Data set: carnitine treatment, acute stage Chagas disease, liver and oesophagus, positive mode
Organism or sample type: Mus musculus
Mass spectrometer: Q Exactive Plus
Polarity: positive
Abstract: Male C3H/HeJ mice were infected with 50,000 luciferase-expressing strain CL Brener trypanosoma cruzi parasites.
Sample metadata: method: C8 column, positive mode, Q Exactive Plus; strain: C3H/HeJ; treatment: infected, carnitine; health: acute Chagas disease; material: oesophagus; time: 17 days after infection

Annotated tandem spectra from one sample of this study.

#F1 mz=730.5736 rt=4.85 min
55.0550:4 60.0814:6[C3H10N+] 67.0548:5[C5H7+] 69.0704:5[C5H9+] 81.0704:4[C6H9+] 83.0860:4 86.0968:29[C5H12N+] 95.0858:4[C7H11+] 98.9844:3 124.9998:20[C2H6O4P+] 184.0732:100[C5H15NO4P+] 339.2884:15[C21H39O3+] 340.2918:4 392.2916:5[C20H43NO4P+]
Assignment: The ion is C41H81NO7P+. Estimated probability 0.99.

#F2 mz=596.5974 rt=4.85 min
55.0549:19[C4H7+] 57.0706:21[C4H9+] 60.0451:46[C2H6NO+] 67.0549:28[C5H7+] 69.0704:20[C5H9+] 70.0657:21[C4H8N+] 81.0704:32[C6H9+] 95.0858:35[C7H11+] 264.2682:22[C18H34N+] 284.2944:41[C18H38NO+] 294.3152:23[C20H40N+] 312.3254:41[C20H42NO+] 578.5861:100[C38H76NO2+ (loss of H2O)] 579.5899:35
Assignment: Ion C38H78NO3+, likely [M+H]+ of C38H77NO3; structure open. Estimated probability 0.97.

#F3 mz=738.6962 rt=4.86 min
55.0549:8[C4H7+] 57.0706:10[C4H9+] 60.0451:100[C2H6NO+] 67.0548:11[C5H7+] 71.0861:7[C5H11+] 81.0703:12[C6H9+] 91.0545:8[C7H7+] 93.0703:8[C7H9+] 95.0858:12[C7H11+] 184.0732:14[C9H12O4+•] 308.2940:19[C20H38NO+] 313.2731:9[C19H37O3+] 326.3045:16[C20H40NO2+] 599.5023:21
Assignment: The ion is C46H92NO5+. Estimated probability 0.92.

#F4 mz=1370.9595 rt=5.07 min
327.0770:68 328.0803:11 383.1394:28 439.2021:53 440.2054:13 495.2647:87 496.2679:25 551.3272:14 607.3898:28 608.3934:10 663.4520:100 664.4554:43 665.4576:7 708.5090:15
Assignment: No annotation.

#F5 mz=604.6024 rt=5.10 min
56.0502:10[C3H6N+] 67.0548:13[C5H7+] 79.0547:10[C6H7+] 81.0703:12[C6H9+] 82.0656:44[C5H8N+] 95.0858:10[C7H11+] 96.0811:9[C6H10N+] 264.2680:100[C18H34N+] 265.2715:18 282.2786:9[C18H36NO+] 292.2992:97[C20H38N+] 293.3027:19 310.3097:9[C20H40NO+] 604.6038:12[C40H78NO2+ (precursor)]
Assignment: Fragments are those of a ceramide. Mass fits Cer 40:1;O2, C40H79NO3, as [M+H-H2O]+.

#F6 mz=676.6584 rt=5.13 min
56.0502:9[C3H6N+] 60.0450:23[C2H6NO+] 67.0548:10[C5H7+] 79.0547:7[C6H7+] 81.0703:9[C6H9+] 82.0655:29[C5H8N+] 95.0858:7[C7H11+] 264.2679:19[C18H34N+] 280.2992:11[C19H38N+] 292.2991:100[C20H38N+] 293.3026:19 308.2938:8 310.3096:17[C20H40NO+] 676.6581:12[C44H86NO3+ (precursor)]
Assignment: Ion C44H86NO3+, likely [M+H]+ of C44H85NO3; structure open. Estimated probability 0.97.

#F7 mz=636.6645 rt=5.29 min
55.0549:12[C4H7+] 57.0706:12[C4H9+] 69.0705:17[C5H9+] 82.0656:19[C5H8N+] 83.0860:9[C6H11+] 250.2520:9 264.2680:84[C18H34N+] 265.2713:17 268.2993:100[C18H38N+] 269.3027:15 286.3095:11 368.3874:19 618.6517:17 636.6658:13[C42H86NO2+ (precursor)]
Assignment: C42H86NO2+ fits the precursor and fragments; [M+H]+ of C42H85NO2. Structure not assigned.

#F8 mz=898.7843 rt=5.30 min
67.0548:87[C5H7+] 69.0705:37[C5H9+] 79.0547:31[C6H7+] 81.0703:96[C6H9+] 83.0860:24[C6H11+] 91.0546:23[C7H7+] 93.0702:40[C7H9+] 95.0858:80[C7H11+] 109.1013:29[C8H13+] 184.0733:51[C9H12O4+•] 599.5024:61[C39H67O4+] 600.5050:33 601.5174:100[C39H69O4+] 602.5217:30
Assignment: Formula only (level 4): ion C57H104NO6+; adduct uncertain.

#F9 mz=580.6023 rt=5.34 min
55.0550:10[C4H7+] 57.0705:20[C4H9+] 69.0704:13[C5H9+] 71.0860:14[C5H11+] 83.0860:10[C6H11+] 184.0729:13 268.2992:100[C18H38N+] 269.3024:14 286.3104:12[C18H40NO+] 296.3305:9[C20H42N+] 312.3250:28 562.5909:22[C38H76NO+ (loss of H2O)] 563.5920:9 580.6016:19[C38H78NO2+ (precursor)]
Assignment: Ion C38H78NO2+, likely [M+H]+ of C38H77NO2; structure open. Estimated probability 0.92.
Possible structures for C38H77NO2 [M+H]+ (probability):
- N-[(2S,3R)-3-hydroxyoctadecan-2-yl]icosanamide, CCCCCCCCCCCCCCCCCCCC(=O)NC(C)C(O)CCCCCCCCCCCCCCC (28%)
- N-(1-hydroxyoctadecan-2-yl)icosanamide, CCCCCCCCCCCCCCCCCCCC(=O)NC(CO)CCCCCCCCCCCCCCCC (7%)
- not listed (65%)

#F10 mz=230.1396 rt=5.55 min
57.0705:2[C4H9+] 58.0658:6[C3H8N+] 70.0657:4[C4H8N+] 82.0656:3[C5H8N+] 107.0605:8[C6H7N2+] 124.0870:10[C6H10N3+] 148.0867:26[C8H10N3+ (loss of C4H6N2)] 149.0706:4[C6H7N5+•] 149.0821:6[C7H9N4+ (loss of C5H7N)] 172.0866:4[C10H10N3+ (loss of C2H6N2)] 189.1133:11[C10H13N4+ (loss of C2H3N)] 190.1087:2[C9H12N5+ (loss of C3H4)] 214.1086:3[C11H12N5+ (loss of CH4)] 230.1395:100[C12H16N5+ (precursor)]
Assignment: The ion is C12H16N5+. Estimated probability 0.97.

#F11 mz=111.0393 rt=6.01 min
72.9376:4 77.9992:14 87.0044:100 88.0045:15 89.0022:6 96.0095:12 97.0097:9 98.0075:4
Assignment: No confident match or formula.

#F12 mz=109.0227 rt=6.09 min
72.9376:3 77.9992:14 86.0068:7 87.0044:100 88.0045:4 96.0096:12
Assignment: Not annotated.
